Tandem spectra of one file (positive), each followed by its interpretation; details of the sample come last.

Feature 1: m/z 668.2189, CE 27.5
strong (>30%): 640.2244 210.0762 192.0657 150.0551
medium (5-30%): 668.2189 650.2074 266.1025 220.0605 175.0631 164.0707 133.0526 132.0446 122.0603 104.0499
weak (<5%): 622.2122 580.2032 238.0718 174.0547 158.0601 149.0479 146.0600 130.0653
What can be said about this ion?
Tentative composition C30H38NO16+. Confidence 0.83.
Peaks:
104.0499 C7H6N+
122.0603 C7H8NO+
132.0446 C8H6NO+
150.0551 C8H8NO2+
158.0601 C10H8NO+
164.0707 C9H10NO2+
175.0631 C10H9NO2+•
192.0657 C10H10NO3+
210.0762 C10H12NO4+
220.0605 C11H10NO4+
238.0718 C11H12NO5+
266.1025 C13H16NO5+
580.2032 C27H34NO13+
640.2244 C29H38NO15+
650.2074 C30H36NO15+
668.2189 C30H38NO16+ precursor

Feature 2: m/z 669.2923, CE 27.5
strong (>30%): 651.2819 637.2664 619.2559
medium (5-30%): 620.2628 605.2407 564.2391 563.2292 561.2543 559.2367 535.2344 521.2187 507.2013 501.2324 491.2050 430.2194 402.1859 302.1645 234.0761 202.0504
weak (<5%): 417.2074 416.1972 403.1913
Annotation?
Likely formula C37H40N4O8 ([M+H]+, ion C37H41N4O8+). Class: Tetrapyrroles and derivatives. Confidence 0.98.
Peaks:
202.0504 C11H8NO3+
234.0761 C12H12NO4+
402.1859 C29H24NO+
403.1913 C26H27O4+
416.1972 C25H26N3O3+
559.2367 C34H31N4O4+
563.2292 C33H31N4O5+
564.2391 C35H34NO6+
605.2407 C35H33N4O6+
619.2559 C36H35N4O6+
637.2664 C36H37N4O7+
651.2819 C37H39N4O7+
Structure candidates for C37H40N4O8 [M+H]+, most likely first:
C=Cc1c(C)c2cc3nc(c4c5nc(cc6[nH]c(cc1[nH]2)c(C)c6CC)C(C)=C5C(=O)OC4(O)C(=O)OC)C(CCC(=O)OCCO)C3C (10%)
not listed (90%)

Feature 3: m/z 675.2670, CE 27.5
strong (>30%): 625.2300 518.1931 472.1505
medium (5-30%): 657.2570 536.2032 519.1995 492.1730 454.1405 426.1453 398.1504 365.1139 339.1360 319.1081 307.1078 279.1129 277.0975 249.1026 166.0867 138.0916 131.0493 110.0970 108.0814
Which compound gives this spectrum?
Likely formula C35H38N4O10 ([M+H]+, ion C35H39N4O10+). Class: Tetrapyrroles and derivatives. Confidence 0.94.
Peaks:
108.0814 C7H10N+
110.0970 C7H12N+
131.0493 C9H7O+
138.0916 C8H12NO+
166.0867 C9H12NO2+
249.1026 C16H13N2O+
277.0975 C17H13N2O2+
279.1129 C17H15N2O2+
307.1078 C18H15N2O3+
319.1081 C19H15N2O3+
339.1360 C19H19N2O4+
365.1139 C20H17N2O5+
398.1504 C24H20N3O3+
426.1453 C25H20N3O4+
454.1405 C26H20N3O5+
472.1505 C26H22N3O6+
518.1931 C28H28N3O7+
519.1995 C25H31N2O10+
536.2032 C28H30N3O8+
625.2300 C34H33N4O8+
657.2570 C35H37N4O9+

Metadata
Source given for the study: Euonymus alatus
Mass spectrometer: Q Exactive
Data set: Reference metabolome of Euonymus alatus, several tissues, redundant spectra removed
